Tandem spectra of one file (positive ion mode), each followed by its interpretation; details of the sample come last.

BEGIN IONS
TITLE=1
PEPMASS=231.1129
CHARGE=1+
158.0964 100 C11H12N+ (loss of C2H3NO2)
143.0727 45 C10H9N+•
168.0798 38
130.0652 21 C9H8N+ indolylmethyl (quinolinium)
144.0798 17
156.0793 16
154.0651 15 C11H8N+ (loss of C2H7NO2)
157.0878 14 C11H11N+•
146.0601 12 C9H8NO+ (loss of C4H7NO)
159.0981 6
118.0645 5 C8H8N+ (loss of C5H7NO2)
167.0725 4
214.0846 4
155.0686 4
END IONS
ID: [M+H]+ of Tetrahydroharman-3-carboxylic acid (C13H14N2O2); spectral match. CC1NC(C(=O)O)Cc2c1[nH]c1ccccc21. Compound class: Harmala alkaloids. It comes off at 194 s.

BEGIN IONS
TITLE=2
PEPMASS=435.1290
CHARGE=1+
269.0807 100 C16H13O4+ (loss of C5H10O6)
239.0709 96 C15H11O3+ (loss of C6H12O7)
223.0743 63
241.0862 60 C15H13O3+ (loss of C6H10O7)
293.0807 41 C18H13O4+ (loss of C3H10O6)
297.0736 40
107.0494 31 C7H7O+
265.0851 28 C17H13O3+ (loss of C4H10O7)
323.0899 23
251.0709 23 C16H11O3+ (loss of C5H12O7)
335.0908 20 C20H15O5+ (loss of CH8O5)
267.0639 19
270.0842 18
225.0561 15
END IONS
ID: Likely formula C21H22O10 ([M+H]+, ion C21H23O10+). It comes off at 195 s.
Ranked candidates for C21H22O10 [M+H]+: O=C1c2ccc(O)c(C3OC(CO)C(O)C(O)C3O)c2OC1(O)Cc1ccc(O)cc1 (24%); none of these (76%)

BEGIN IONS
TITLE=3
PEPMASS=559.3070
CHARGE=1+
200.1392 100 C9H18N3O2+
228.1335 44 C10H18N3O3+
213.1226 22 C10H17N2O3+
243.1346 21
86.0964 18 C5H12N+
215.1391 15 C10H19N2O3+
155.1176 13 C8H15N2O+
201.1404 13
341.2169 12 C15H33O8+
183.1130 10 C9H15N2O2+
201.0864 9 C8H13N2O4+
214.1537 8
219.0988 7 C9H11N6O+
227.1032 6
END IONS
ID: Likely formula C24H42N6O9 ([M+H]+, ion C24H43N6O9+). It comes off at 218 s.

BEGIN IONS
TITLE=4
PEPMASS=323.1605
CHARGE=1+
164.0704 100 C9H10NO2+ (loss of C7H13NO3)
136.0756 47 C8H10NO+ (loss of C8H13NO4)
124.0759 17 C7H10NO+ (loss of C9H13NO4)
182.0807 12 C9H12NO3+ (loss of C7H11NO2)
133.1001 9
137.0793 8
161.0948 7
165.0748 6
151.1095 6
126.0233 5
86.0961 4 C5H12N+
105.0676 4
283.1033 4
225.0950 4
END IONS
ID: The ion is C16H23N2O5+. It comes off at 226 s.

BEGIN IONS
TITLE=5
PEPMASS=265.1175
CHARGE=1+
146.0594 100 C9H8NO+ (loss of C4H9NO3)
102.0546 38 C4H8NO2+ (loss of C9H9NO2)
174.0558 37 C10H8NO2+ (loss of C3H9NO2)
136.0751 17 C8H10NO+ (loss of C5H7NO3)
113.0238 17 C5H5O3+ (loss of C8H12N2O)
147.0644 12
132.0438 8 C8H6NO+ (loss of C5H11NO3)
118.0647 8 C8H8N+ (loss of C5H9NO4)
120.0439 7 C7H6NO+ (loss of C6H11NO3)
225.0796 5
206.0794 4
243.0858 4
91.0558 4
104.0521 4
END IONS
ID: Likely formula C13H16N2O4 ([M+H]+, ion C13H17N2O4+). It comes off at 243 s.
Ranked candidates for C13H16N2O4 [M+H]+: methyl 2-acetamido-4-(2-aminophenyl)-4-oxobutanoate, COC(=O)C(CC(=O)c1ccccc1N)NC(C)=O (in silico) (19%); none of these (81%)

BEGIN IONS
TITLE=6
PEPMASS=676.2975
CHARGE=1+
120.0812 100 C8H10N+
207.1130 96 C11H15N2O2+
277.1188 73 C14H17N2O4+
249.1242 72 C13H17N2O3+
346.1394 51 C17H20N3O5+
364.1505 42 C17H22N3O6+
235.1078 41 C12H15N2O3+
313.1542 25 C18H21N2O3+
166.0865 19 C9H12NO2+
493.2079 14 C26H29N4O6+ (loss of C9H13NO3)
347.1463 14
400.1864 11 C21H26N3O5+
250.1277 11
199.0721 11 C8H11N2O4+
END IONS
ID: Likely formula C35H41N5O9 ([M+H]+, ion C35H42N5O9+). Likely class: Carboxylic acids and derivatives. It comes off at 261 s.
Ranked candidates for C35H41N5O9 [M+H]+: NC(Cc1ccccc1)C(=O)NC(CCC(=O)O)C(=O)NC(CO)C(=O)NC(Cc1ccccc1)C(=O)NC(Cc1ccccc1)C(=O)O (in silico) (19%); NC(CO)C(=O)NC(Cc1ccccc1)C(=O)NC(CCC(=O)O)C(=O)NC(Cc1ccccc1)C(=O)NC(Cc1ccccc1)C(=O)O (in silico) (3%); none of these (78%)

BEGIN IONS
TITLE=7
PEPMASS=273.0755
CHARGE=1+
123.0441 100 C7H7O2+ (loss of C8H6O3)
179.0341 59 C9H7O4+ (loss of C6H6O)
227.0701 55 C14H11O3+ (loss of CH2O2)
151.0388 52 C8H7O3+ (loss of C7H6O2)
107.0489 40 C7H7O+ (loss of C8H6O4)
95.0492 37 C6H7O+ (loss of C9H6O4)
153.0185 36 C7H5O4+ (loss of C8H8O)
225.0547 29 C14H9O3+ (loss of CH4O2)
255.0641 28
199.0751 12 C13H11O2+ (loss of C2H2O3)
273.0760 11 C15H13O5+ precursor
121.0277 8 C7H5O2+ (loss of C8H8O3)
226.0591 8
228.0730 7
END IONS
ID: The ion is C15H13O5+. Likely class: Isoflavonoids. It comes off at 281 s.

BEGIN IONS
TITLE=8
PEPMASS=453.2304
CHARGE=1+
355.2627 100 C24H35O2+ (loss of H2O4S)
356.2675 36
213.1637 23 C16H21+
161.1329 22 C12H17+
199.1472 21 C15H19+
133.1016 19 C10H13+
159.1160 19 C12H15+
261.1862 19
145.0995 18
119.0867 16
107.0840 15
105.0701 15 C8H9+
227.1438 14 C16H19O+
173.1309 14
END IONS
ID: The ion is C24H37O6S+. It comes off at 310 s.

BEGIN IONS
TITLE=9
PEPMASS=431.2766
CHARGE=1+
431.2764 100 C24H40NaO5+ precursor
355.2632 12 C24H35O2+ (loss of H5NaO3)
411.2178 4
356.2700 4 C24H36O2+•
199.1492 3
429.2336 3
413.3076 3
393.2132 2
145.1002 2 C11H13+
331.2154 2
357.2767 2 C22H38NaO2+ (loss of C2H2O3)
159.1154 2
213.1671 1
107.0855 1 C8H11+
END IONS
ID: [M+Na]+ of C24H40O5: cholic acid, CC(CCC(=O)O)C1CCC2C3C(O)CC4CC(O)CCC4(C)C3CC(O)C12C, or an isomer much like it. It comes off at 337 s.
Ranked candidates for C24H40O5 [M+Na]+: cholic acid, CC(CCC(=O)O)C1CCC2C3C(O)CC4CC(O)CCC4(C)C3CC(O)C12C (35%); 1,3,12-Trihydroxycholan-24-oic acid, CC(CCC(=O)O)C1CCC2C3CCC4CC(O)CC(O)C4(C)C3CC(O)C12C (9%); 3alpha,11beta,12beta-Trihydroxy-5beta-cholan-24-oic Acid, CC(CCC(=O)O)C1CCC2C3CCC4CC(O)CCC4(C)C3C(O)C(O)C12C (7%); 3alpha,12alpha,15alpha-Trihydroxy-5beta-cholan-24-oic Acid, CC(CCC(=O)O)C1CC(O)C2C3CCC4CC(O)CCC4(C)C3CC(O)C12C (5%); 3alpha,12alpha,16alpha-Trihydroxy-5beta-cholan-24-oic Acid, CC(CCC(=O)O)C1C(O)CC2C3CCC4CC(O)CCC4(C)C3CC(O)C21C (4%); none of these (40%)

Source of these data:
Organism: Acinonyx jubatus
Acquired on: maXis
Run details: material: feces; treatment: original diet (Special Beef); method: C18 positive ESI maXis; health: unhealthy
Dataset: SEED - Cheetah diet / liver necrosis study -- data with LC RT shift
